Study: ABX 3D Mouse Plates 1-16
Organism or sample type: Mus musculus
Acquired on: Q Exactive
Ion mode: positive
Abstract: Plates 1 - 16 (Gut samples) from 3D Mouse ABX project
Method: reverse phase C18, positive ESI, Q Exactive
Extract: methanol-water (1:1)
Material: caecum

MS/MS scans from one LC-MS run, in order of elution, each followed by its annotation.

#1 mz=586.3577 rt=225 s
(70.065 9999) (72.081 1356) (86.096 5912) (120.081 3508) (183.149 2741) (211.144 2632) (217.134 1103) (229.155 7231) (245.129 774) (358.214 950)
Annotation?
C31H48N5O6+; most likely C31H47N5O6 as [M+H]+. No structure assigned. Class: Polypeptides. Confidence 0.98.
Peak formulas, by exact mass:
- 245.129: C14H17N2O2+
- 229.155: C11H21N2O3+
- 217.134: C13H17N2O+
- 211.144: C11H19N2O2+
- 183.149: C10H19N2O+
- 120.081: C8H10N+
- 86.096: C5H12N+
- 72.081: C4H10N+
- 70.065: C4H8N+

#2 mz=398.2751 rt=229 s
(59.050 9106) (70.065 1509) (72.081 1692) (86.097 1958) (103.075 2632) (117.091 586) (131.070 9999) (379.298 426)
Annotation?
C18H40NO8+; most likely C18H36O8 as [M+NH4]+. No structure assigned. Class: Organooxygen compounds. Confidence 0.96.
Peak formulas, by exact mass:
- 131.070: C6H11O3+
- 117.091: C6H13O2+
- 103.075: C5H11O2+
- 59.050: C3H7O+
Possible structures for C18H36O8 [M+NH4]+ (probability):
- CC(O)COC(C)COC(C)COC(C)COC(C)COC(C)C(=O)O (in silico) 0.20
- CC(O)COC(C)COC(C)COC(C)C(=O)OC(C)COC(C)CO 0.03
- other 0.77

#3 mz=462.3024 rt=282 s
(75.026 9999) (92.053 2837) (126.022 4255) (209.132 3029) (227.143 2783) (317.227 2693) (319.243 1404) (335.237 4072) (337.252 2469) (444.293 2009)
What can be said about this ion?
The ion is best explained as C27H44NO3S+.
Peak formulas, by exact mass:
- 444.293: C27H42NO2S+ (loss of H2O)
- 337.252: C24H33O+
- 335.237: C24H31O+
- 319.243: C24H31+
- 317.227: C24H29+
- 227.143: C16H19O+
- 209.132: C16H17+
- 126.022: C2H8NO3S+
- 92.053: C3H10NS+
- 75.026: C3H7S+

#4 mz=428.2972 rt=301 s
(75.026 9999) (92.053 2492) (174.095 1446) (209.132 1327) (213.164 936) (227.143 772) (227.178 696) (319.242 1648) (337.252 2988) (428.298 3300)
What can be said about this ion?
Tentative composition C27H42NOS+. Confidence 0.51.
Peak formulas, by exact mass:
- 428.298: precursor
- 337.252: C24H33O+ (loss of C3H9NS)
- 319.242: C24H31+
- 227.143: C16H19O+
- 213.164: C16H21+
- 209.132: C16H17+
- 174.095: C8H16NOS+
- 92.053: C3H10NS+
- 75.026: C3H7S+

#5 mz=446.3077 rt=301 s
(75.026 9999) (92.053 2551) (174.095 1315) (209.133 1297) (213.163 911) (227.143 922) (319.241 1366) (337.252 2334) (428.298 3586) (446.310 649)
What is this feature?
Tentative composition C27H44NO2S+. Confidence 0.72.
Peak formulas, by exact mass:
- 446.310: precursor
- 428.298: C27H42NOS+ (loss of H2O)
- 337.252: C24H33O+
- 319.241: C24H31+
- 227.143: C16H19O+
- 213.163: C16H21+
- 209.133: C16H17+
- 174.095: C8H16NOS+
- 92.053: C3H10NS+
- 75.026: C3H7S+
Possible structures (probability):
- CSCCNC(=O)CCC(C)C1CCC2C3C(O)C(O)C4CC(O)CCC4(C)C3CCC12C as [M+H-2H2O]+ 0.17
- CSCCNC(=O)CCC(C)C1CCC2C3C(O)CC4CC(=O)CCC4(C)C3CCC12C as [M+H-H2O]+ (in silico) 0.06
- other 0.77

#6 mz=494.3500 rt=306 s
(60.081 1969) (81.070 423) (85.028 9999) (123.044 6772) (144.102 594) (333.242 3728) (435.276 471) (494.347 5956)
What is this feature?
C28H48NO6+; most likely C28H47NO6 as [M+H]+. No structure assigned. Class: Fatty Acyls. Confidence 0.97.
Peak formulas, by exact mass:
- 494.347: precursor
- 435.276: C25H39O6+ (loss of C3H9N)
- 333.242: C21H33O3+
- 144.102: C7H14NO2+
- 123.044: C7H7O2+
- 85.028: C4H5O2+
- 81.070: C6H9+
- 60.081: C3H10N+
Possible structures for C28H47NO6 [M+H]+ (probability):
- C[N+](C)(C)CC(CC(=O)[O-])OC(=O)CCCCCCCCCCCCCCc1cc(O)cc(O)c1 (in silico) 0.20
- other 0.80

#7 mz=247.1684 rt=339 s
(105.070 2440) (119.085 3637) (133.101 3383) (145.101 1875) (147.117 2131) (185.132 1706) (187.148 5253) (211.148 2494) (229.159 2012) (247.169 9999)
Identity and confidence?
Level 3: related to the [M+H-H2O]+ ion of 7-methylidene-10-oxo-4-propan-2-ylundec-5-enoic acid, C=C(C=CC(CCC(=O)O)C(C)C)CCC(C)=O, with +C (+12.0000 Da). That gives C16H23O2+. The scaffold is a hypothesis.
Peak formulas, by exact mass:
- 247.169: precursor
- 229.159: C16H21O+ (loss of H2O)
- 211.148: C16H19+ (loss of 2 H2O)
- 187.148: C14H19+ (loss of C2H4O2)
- 185.132: C14H17+ (loss of C2H6O2)
- 147.117: C11H15+
- 145.101: C11H13+
- 133.101: C10H13+
- 119.085: C9H11+
- 105.070: C8H9+

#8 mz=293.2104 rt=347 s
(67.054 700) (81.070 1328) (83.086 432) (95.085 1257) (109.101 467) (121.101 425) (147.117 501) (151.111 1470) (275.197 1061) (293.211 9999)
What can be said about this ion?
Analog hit: FA 17:2;O | [M+H-H2O]+ | delta +27.9949 | +CO. Ion formula C18H29O3+. The formula is firmer than the structure.
Peak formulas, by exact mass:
- 293.211: precursor
- 151.111: C10H15O+
- 147.117: C11H15+
- 121.101: C9H13+
- 109.101: C8H13+
- 95.085: C7H11+
- 83.086: C6H11+
- 81.070: C6H9+
- 67.054: C5H7+

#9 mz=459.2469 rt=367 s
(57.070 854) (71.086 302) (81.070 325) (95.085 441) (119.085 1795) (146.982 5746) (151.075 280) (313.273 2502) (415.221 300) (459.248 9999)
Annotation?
Ion formula C21H41NaO7P+; adduct and structure open. Possibly formed in the source. Confidence 0.93.
Peak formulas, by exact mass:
- 459.248: precursor
- 415.221: C19H37NaO6P+ (loss of C2H4O)
- 313.273: C19H37O3+
- 151.075: C9H11O2+
- 146.982: C2H5NaO4P+
- 119.085: C9H11+
- 95.085: C7H11+
- 81.070: C6H9+
- 71.086: C5H11+
- 57.070: C4H9+

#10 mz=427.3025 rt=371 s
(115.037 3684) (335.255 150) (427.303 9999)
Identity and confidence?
C22H44NaO6+; most likely C22H44O6 as [M+Na]+. No structure assigned. Confidence 0.98.
Peak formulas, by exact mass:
- 427.303: precursor
- 335.255: C19H36NaO3+ (loss of C3H8O3)
- 115.037: C3H8NaO3+

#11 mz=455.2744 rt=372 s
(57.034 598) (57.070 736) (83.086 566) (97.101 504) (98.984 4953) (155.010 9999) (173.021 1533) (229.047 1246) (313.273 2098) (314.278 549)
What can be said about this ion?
C21H44O8P+; most likely C21H43O8P as [M+H]+. No structure assigned. Class: Glycerophospholipids. Confidence 0.95.
Peak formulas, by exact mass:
- 313.273: C19H37O3+
- 229.047: C6H14O7P+
- 173.021: C3H10O6P+
- 155.010: C3H8O5P+
- 98.984: H4O4P+
- 97.101: C7H13+
- 83.086: C6H11+
- 57.070: C4H9+
- 57.034: C3H5O+

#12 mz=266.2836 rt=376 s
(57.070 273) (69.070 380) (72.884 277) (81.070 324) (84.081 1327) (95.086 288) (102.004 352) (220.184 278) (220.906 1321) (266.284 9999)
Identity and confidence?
Ion formula C18H36N+; adduct and structure open. Possibly formed in the source. Confidence 0.99.
Peak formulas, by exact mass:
- 266.284: precursor
- 95.086: C7H11+
- 84.081: C5H10N+
- 81.070: C6H9+
- 69.070: C5H9+
- 57.070: C4H9+
